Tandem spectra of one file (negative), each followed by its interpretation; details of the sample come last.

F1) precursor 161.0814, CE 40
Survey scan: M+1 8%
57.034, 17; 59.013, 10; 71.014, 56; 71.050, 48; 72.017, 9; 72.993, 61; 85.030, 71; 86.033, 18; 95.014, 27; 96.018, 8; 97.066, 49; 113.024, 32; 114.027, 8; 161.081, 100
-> Ion formula C7H13O4-; adduct and structure open. Confidence 0.99. Retention 289 s.
Assigned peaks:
  57.034 C3H5O-
  59.013 C2H3O2-
  71.014 C3H3O2- (loss of C4H10O2)
  71.050 C4H7O- (loss of C3H6O3)
  72.993 C2HO3- (loss of C5H12O)
  85.030 C4H5O2- (loss of C3H8O2)
  95.014 C5H3O2- (loss of C2H10O2)
  97.066 C6H9O- (loss of CH2O2 + H2O)
  113.024 C5H5O3- (loss of C2H8O)
  161.081 C7H13O4- (precursor)

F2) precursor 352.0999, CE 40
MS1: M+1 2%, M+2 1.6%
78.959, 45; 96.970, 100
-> No annotation. Retention 291 s.

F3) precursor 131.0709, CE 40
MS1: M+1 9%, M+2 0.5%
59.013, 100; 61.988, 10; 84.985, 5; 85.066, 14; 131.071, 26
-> Ion formula C6H11O3-; adduct and structure open. Confidence 1.00. Retention 295 s.
Assigned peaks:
  59.013 C2H3O2- (loss of C4H8O)
  85.066 C5H9O- (loss of CH2O2)
  131.071 C6H11O3- (precursor)

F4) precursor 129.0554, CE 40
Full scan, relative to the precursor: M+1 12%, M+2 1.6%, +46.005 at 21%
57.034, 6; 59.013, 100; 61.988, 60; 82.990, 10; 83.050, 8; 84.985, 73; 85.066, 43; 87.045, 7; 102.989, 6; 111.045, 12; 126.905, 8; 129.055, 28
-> Ion formula C6H9O3-; adduct and structure open. Confidence 1.00. Retention 296 s.
Assigned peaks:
  57.034 C3H5O- (loss of C3H4O2)
  59.013 C2H3O2- (loss of C4H6O)
  83.050 C5H7O- (loss of CH2O2)
  85.066 C5H9O- (loss of CO2)
  87.045 C4H7O2- (loss of C2H2O)
  111.045 C6H7O2- (loss of H2O)
  129.055 C6H9O3- (precursor)

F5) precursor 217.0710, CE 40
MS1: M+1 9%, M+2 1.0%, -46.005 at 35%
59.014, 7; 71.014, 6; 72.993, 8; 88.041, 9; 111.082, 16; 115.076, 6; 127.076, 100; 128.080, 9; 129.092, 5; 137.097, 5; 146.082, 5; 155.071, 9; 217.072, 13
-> Ion formula C9H13O6-; adduct and structure open. Confidence 1.00. Retention 297 s.
Assigned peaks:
  59.014 C2H3O2-
  71.014 C3H3O2-
  72.993 C2HO3-
  111.082 C7H11O-
  115.076 C6H11O2-
  127.076 C7H11O2- (loss of C2H2O4)
  129.092 C7H13O2- (loss of C2O4)
  155.071 C8H11O3- (loss of CH2O3)
  217.072 C9H13O6- (precursor)

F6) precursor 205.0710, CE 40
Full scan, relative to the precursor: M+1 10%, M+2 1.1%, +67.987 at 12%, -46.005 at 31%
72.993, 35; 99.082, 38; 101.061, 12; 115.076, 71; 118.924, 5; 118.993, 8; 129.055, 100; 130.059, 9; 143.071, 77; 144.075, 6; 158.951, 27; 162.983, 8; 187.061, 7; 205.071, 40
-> Ion formula C8H13O6-; adduct and structure open. Confidence 1.00. Retention 298 s.
Assigned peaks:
  72.993 C2HO3-
  99.082 C6H11O-
  101.061 C5H9O2-
  115.076 C6H11O2- (loss of C2H2O4)
  129.055 C6H9O3- (loss of C2H4O3)
  143.071 C7H11O3- (loss of CH2O3)
  187.061 C8H11O5- (loss of H2O)
  205.071 C8H13O6- (precursor)

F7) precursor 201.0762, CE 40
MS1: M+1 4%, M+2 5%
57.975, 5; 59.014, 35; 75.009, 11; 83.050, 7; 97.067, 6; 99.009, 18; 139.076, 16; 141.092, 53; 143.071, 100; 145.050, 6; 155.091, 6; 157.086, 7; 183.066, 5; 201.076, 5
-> Ion C9H13O5-, likely [M-H]- of C9H14O5; structure open. Confidence 0.84. Retention 307 s.
Assigned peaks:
  59.014 C2H3O2-
  75.009 C2H3O3-
  83.050 C5H7O-
  97.067 C6H9O-
  99.009 C4H3O3-
  139.076 C8H11O2- (loss of CH2O3)
  143.071 C7H11O3- (loss of C2H2O2)
  145.050 C6H9O4- (loss of C3H4O)
  157.086 C8H13O3- (loss of CO2)
  183.066 C9H11O4- (loss of H2O)
  201.076 C9H13O5- (precursor)

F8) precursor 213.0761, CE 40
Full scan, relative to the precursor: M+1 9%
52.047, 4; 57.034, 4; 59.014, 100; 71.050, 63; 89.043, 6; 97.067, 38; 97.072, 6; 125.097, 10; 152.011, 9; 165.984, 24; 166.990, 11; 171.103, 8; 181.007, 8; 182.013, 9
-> Ion formula C10H13O5-; adduct and structure open. Confidence 0.96. Retention 315 s.
Assigned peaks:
  57.034 C3H5O-
  59.014 C2H3O2-
  71.050 C4H7O-
  97.067 C6H9O-
  125.097 C8H13O- (loss of C2O4)

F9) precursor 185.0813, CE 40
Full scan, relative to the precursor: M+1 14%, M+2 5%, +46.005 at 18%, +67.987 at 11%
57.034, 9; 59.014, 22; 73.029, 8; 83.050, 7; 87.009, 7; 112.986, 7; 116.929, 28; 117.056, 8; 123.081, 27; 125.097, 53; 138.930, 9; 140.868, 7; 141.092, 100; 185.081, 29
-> Ion formula C9H13O4-; adduct and structure open. Confidence 0.97. Retention 335 s.
Assigned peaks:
  57.034 C3H5O-
  59.014 C2H3O2-
  73.029 C3H5O2-
  83.050 C5H7O-
  87.009 C3H3O3- (loss of C6H10O)
  117.056 C5H9O3- (loss of C4H4O)
  123.081 C8H11O- (loss of CH2O3)
  141.092 C8H13O2- (loss of CO2)
  185.081 C9H13O4- (precursor)

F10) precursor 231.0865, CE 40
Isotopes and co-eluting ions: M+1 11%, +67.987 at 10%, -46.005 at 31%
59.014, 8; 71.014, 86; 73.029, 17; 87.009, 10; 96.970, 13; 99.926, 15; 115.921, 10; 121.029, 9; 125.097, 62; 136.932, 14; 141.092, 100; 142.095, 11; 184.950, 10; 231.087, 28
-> Ion formula C10H15O6-; adduct and structure open. Another ion of the same compound would help confirm this. Confidence 0.91. Retention 339 s.
Assigned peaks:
  59.014 C2H3O2-
  71.014 C3H3O2-
  73.029 C3H5O2-
  87.009 C3H3O3-
  121.029 C7H5O2-
  125.097 C8H13O-
  141.092 C8H13O2- (loss of C2H2O4)
  231.087 C10H15O6- (precursor)

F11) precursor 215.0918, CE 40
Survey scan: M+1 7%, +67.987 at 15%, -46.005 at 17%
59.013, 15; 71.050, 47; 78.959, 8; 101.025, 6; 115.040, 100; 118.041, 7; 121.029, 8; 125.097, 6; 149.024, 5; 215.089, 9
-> Ion formula probably C10H15O5-. Confidence 0.86. Retention 370 s.
Assigned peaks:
  59.013 C2H3O2-
  71.050 C4H7O-
  101.025 C4H5O3-
  115.040 C5H7O3-
  121.029 C7H5O2- (loss of C3H10O3)
  125.097 C8H13O- (loss of C2H2O4)
  149.024 C8H5O3- (loss of C2H10O2)

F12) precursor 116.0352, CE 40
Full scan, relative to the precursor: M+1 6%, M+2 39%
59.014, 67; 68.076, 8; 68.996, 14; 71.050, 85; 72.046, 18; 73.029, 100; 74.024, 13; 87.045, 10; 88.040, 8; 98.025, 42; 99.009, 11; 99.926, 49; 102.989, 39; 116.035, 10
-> Ion formula C4H6NO3-; adduct and structure open. Confidence 0.93. Retention 375 s.
Assigned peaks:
  59.014 C2H3O2- (loss of C2H3NO)
  72.046 C3H6NO- (loss of CO2)
  73.029 C3H5O2- (loss of HNCO)
  74.024 C2H4NO2- (loss of C2H2O)
  88.040 C3H6NO2- (loss of CO)
  98.025 C4H4NO2- (loss of H2O)
  99.009 C4H3O3- (loss of NH3)
  116.035 C4H6NO3- (precursor)

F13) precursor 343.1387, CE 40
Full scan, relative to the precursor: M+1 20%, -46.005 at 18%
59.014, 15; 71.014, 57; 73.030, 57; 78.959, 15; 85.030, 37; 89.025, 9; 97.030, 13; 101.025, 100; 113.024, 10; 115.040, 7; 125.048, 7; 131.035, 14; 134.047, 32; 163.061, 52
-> Ion formula C16H23O8-; adduct and structure open. Confidence 1.00. Retention 381 s.
Assigned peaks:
  59.014 C2H3O2-
  71.014 C3H3O2-
  73.030 C3H5O2-
  85.030 C4H5O2-
  89.025 C3H5O3-
  97.030 C5H5O2-
  101.025 C4H5O3-
  113.024 C5H5O3-
  115.040 C5H7O3-
  131.035 C5H7O4-
  163.061 C6H11O5-

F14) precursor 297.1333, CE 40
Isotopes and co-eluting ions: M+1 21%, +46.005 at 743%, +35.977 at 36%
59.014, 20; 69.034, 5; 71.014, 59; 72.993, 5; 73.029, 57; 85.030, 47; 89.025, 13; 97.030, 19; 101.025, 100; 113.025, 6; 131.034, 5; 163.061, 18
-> Ion C15H21O6-, likely [M-H]- of C15H22O6; structure open. Confidence 0.96. Retention 382 s.
Assigned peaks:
  59.014 C2H3O2-
  69.034 C4H5O-
  71.014 C3H3O2-
  72.993 C2HO3-
  73.029 C3H5O2-
  85.030 C4H5O2-
  89.025 C3H5O3-
  97.030 C5H5O2-
  101.025 C4H5O3-
  113.025 C5H5O3-
  131.034 C5H7O4-
  163.061 C6H11O5-

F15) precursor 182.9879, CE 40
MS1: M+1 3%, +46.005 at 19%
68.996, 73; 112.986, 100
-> Ion formula C3HF6O2-; adduct and structure open. Class: Organooxygen compounds. Confidence 0.99. Retention 396 s.
Assigned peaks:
  68.996 CF3-
  112.986 C2F3O2- (loss of CHF3)

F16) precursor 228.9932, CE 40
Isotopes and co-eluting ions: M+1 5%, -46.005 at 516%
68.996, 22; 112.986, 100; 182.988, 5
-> Ion formula C4H3F6O4-; adduct and structure open. Class: Organooxygen compounds. Confidence 0.99. Retention 397 s.
Assigned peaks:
  68.996 CF3-
  112.986 C2F3O2-
  182.988 C3HF6O2- (loss of CH2O2)

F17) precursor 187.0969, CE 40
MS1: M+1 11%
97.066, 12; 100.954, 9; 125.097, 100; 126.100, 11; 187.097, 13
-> Azelaic acid, C9H16O4, [M-H]-, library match (level 2). SMILES O=C(O)CCCCCCCC(=O)O In shorthand, FA 9:1;O2. Compound class: Lipids and lipid-like molecules / Fatty Acyls. Retention 397 s.
Assigned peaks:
  97.066 C6H9O- (loss of C3H6O3)
  125.097 C8H13O- (loss of CH2O3)
  187.097 C9H15O4- (precursor)

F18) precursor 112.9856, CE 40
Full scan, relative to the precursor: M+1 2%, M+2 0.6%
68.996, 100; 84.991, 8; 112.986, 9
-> Ion formula C2F3O2-; adduct and structure open. Class: Carboxylic acids and derivatives. May be an in-source fragment. Confidence 0.97. Retention 398 s.
Assigned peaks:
  68.996 CF3- (loss of CO2)
  84.991 CF3O- (loss of CO)
  112.986 C2F3O2- (precursor)

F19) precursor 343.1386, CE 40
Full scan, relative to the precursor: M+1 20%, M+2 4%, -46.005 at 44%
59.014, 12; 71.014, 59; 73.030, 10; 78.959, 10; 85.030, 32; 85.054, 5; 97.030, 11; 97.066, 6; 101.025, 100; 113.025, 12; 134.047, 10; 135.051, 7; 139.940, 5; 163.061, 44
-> Ion formula C16H23O8-; adduct and structure open. Confidence 1.00. Retention 403 s.
Assigned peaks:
  59.014 C2H3O2-
  71.014 C3H3O2-
  73.030 C3H5O2-
  85.030 C4H5O2-
  97.030 C5H5O2-
  97.066 C6H9O-
  101.025 C4H5O3-
  113.025 C5H5O3-
  163.061 C6H11O5-

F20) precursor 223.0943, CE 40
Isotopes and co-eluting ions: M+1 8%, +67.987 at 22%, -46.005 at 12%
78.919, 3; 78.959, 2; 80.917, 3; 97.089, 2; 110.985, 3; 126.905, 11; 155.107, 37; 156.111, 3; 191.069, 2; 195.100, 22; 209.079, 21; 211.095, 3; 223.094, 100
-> Ion formula C10H16NaO4-; adduct and structure open. Another ion of the same compound would help confirm this. Confidence 0.94. Retention 439 s.
Assigned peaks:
  155.107 C9H15O2- (loss of CHNaO2)
  191.069 C9H12NaO3- (loss of CH4O)
  195.100 C9H16NaO3- (loss of CO)
  209.079 C9H14NaO4- (loss of CH2)
  223.094 C10H16NaO4- (precursor)

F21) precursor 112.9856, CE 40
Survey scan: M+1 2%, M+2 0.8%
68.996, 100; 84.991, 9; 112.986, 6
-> Ion formula C2F3O2-; adduct and structure open. May be an in-source fragment. Confidence 0.97. Retention 441 s.
Assigned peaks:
  68.996 CF3- (loss of CO2)
  84.991 CF3O- (loss of CO)
  112.986 C2F3O2- (precursor)

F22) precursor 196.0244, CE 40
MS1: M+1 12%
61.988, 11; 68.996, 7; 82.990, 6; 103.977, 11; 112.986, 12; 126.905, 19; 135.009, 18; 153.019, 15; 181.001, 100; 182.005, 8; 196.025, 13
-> Ion formula C8H6NO5-; adduct and structure open. Confidence 0.99. Retention 445 s.
Assigned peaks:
  153.019 C7H5O4- (loss of HNCO)
  196.025 C8H6NO5- (precursor)

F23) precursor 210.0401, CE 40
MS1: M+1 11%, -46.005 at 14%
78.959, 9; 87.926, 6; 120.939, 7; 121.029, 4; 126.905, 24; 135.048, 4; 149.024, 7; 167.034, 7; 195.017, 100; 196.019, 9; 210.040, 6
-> Ion formula C9H8NO5-; adduct and structure open. Confidence 1.00. Retention 462 s.
Assigned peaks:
  121.029 C7H5O2- (loss of C2H3NO3)
  149.024 C8H5O3- (loss of CH3NO2)
  195.017 C8H5NO5-•
  210.040 C9H8NO5- (precursor)

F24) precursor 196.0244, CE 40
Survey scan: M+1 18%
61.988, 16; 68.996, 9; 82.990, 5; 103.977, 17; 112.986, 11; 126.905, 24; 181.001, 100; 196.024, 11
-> Ion formula C8H6NO5-; adduct and structure open. Confidence 0.99. Retention 470 s.

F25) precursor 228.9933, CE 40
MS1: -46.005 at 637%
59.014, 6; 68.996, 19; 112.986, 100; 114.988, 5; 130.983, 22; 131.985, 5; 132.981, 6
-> Ion formula C4H3F6O4-; adduct and structure open. Another ion of the same compound would help confirm this. Confidence 0.96. Retention 486 s.
Assigned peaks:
  59.014 C2H3O2-
  68.996 CF3-
  112.986 C2F3O2-

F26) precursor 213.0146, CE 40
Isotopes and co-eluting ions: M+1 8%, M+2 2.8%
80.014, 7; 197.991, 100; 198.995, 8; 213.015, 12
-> Ion C7H5N2O6-, likely [M-H]- of C7H6N2O6; structure open. Confidence 0.93. Retention 492 s.
Assigned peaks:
  80.014 C4H2NO-
  213.015 C7H5N2O6- (precursor)
Ranked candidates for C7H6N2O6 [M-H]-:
  2-Methoxy-4,6-dinitrophenol, COc1cc([N+](=O)[O-])cc([N+](=O)[O-])c1O 10%
  3,5-dinitroguaiacol, COc1c(O)cc([N+](=O)[O-])cc1[N+](=O)[O-] 6%
  2-methoxy-3,4-dinitrophenol, COc1c(O)ccc([N+](=O)[O-])c1[N+](=O)[O-] 4%
  other 80%

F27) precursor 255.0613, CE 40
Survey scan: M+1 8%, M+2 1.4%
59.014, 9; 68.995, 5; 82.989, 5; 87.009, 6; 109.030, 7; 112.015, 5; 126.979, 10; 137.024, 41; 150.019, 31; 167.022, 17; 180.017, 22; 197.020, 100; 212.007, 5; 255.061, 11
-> Ion C10H11N2O6-, likely [M-H]- of C10H12N2O6; structure open. Confidence 0.81. Retention 500 s.
Assigned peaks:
  59.014 C2H3O2-
  87.009 C3H3O3-
  109.030 C6H5O2-
  137.024 C7H5O3-
  150.019 C7H4NO3-
  167.022 C7H5NO4-•
  180.017 C7H4N2O4-•
  197.020 C7H5N2O5- (loss of C3H6O)
  255.061 C10H11N2O6- (precursor)
Ranked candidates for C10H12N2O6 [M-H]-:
  CC(C)(O)Cc1cc([N+](=O)[O-])c(O)c([N+](=O)[O-])c1 (in silico) 10%
  other 90%

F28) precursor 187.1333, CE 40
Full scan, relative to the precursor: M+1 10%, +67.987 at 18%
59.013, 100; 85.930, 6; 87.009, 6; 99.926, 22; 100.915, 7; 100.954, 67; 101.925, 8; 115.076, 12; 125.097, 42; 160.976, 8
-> Ion formula C10H19O3-; adduct and structure open. Confidence 1.00. Retention 500 s.
Assigned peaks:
  59.013 C2H3O2-
  87.009 C3H3O3-
  115.076 C6H11O2- (loss of C4H8O)
  125.097 C8H13O- (loss of C2H6O2)

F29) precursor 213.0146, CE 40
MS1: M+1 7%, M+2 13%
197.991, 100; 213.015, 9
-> Ion C7H5N2O6-, likely [M-H]- of C7H6N2O6; structure open. Confidence 0.93. Retention 535 s.
Ranked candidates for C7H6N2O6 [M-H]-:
  2-Methoxy-4,6-dinitrophenol, COc1cc([N+](=O)[O-])cc([N+](=O)[O-])c1O 10%
  3,5-dinitroguaiacol, COc1c(O)cc([N+](=O)[O-])cc1[N+](=O)[O-] 6%
  2-methoxy-3,4-dinitrophenol, COc1c(O)ccc([N+](=O)[O-])c1[N+](=O)[O-] 4%
  other 80%

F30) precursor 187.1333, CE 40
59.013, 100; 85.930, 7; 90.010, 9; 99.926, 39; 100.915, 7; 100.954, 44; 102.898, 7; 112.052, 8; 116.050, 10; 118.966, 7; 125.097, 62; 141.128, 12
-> Ion formula C10H19O3-; adduct and structure open. Confidence 1.00. Retention 539 s.
Assigned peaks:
  59.013 C2H3O2-
  125.097 C8H13O- (loss of C2H6O2)
  141.128 C9H17O- (loss of CH2O2)

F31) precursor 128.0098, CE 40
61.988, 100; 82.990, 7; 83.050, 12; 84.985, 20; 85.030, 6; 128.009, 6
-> Ion formula C3H2N3O3-; adduct and structure open. Confidence 0.98. Retention 555 s.

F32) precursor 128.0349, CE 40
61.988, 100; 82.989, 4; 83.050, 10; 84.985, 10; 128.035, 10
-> Ion formula C5H6NO3-; adduct and structure open. Confidence 0.98. Retention 569 s.

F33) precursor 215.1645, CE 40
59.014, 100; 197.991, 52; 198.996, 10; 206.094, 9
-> Ion formula C12H23O3-; adduct and structure open. Confidence 0.99. Retention 573 s.
Assigned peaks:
  59.014 C2H3O2-

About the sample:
Organism or sample type: Caenorhabditis elegans
Preparation in this study: Pooled samples resuspended in 120 uL water; HSS T3 UPLC, water/acetonitrile with 0.1% formic acid gradient; Q Exactive Orbitrap, positive and negative, 70-1000 m/z, data-dependent MS/MS.
Fraction: 4.5-5 min
Treatment: heat shock
Method: negative mode
Sample: fractionation: fraction 4.5-5 min
Data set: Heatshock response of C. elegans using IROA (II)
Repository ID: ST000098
